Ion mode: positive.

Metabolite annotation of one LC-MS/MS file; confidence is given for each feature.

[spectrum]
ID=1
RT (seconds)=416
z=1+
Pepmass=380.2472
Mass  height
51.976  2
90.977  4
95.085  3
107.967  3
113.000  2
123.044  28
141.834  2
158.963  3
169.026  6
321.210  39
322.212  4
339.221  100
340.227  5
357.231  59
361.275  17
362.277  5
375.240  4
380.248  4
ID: No annotation.

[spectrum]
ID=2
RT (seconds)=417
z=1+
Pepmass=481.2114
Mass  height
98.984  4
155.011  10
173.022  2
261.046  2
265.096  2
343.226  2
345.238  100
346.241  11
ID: Not annotated.

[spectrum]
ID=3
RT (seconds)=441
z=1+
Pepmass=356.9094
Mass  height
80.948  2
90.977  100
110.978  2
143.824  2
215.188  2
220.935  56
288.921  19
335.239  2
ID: No confident match or formula.

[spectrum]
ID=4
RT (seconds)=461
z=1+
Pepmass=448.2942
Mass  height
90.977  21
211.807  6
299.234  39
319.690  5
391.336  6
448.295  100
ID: No annotation.

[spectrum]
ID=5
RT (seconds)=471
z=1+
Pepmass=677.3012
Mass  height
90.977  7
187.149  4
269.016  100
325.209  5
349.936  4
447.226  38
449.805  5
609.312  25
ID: Unknown.
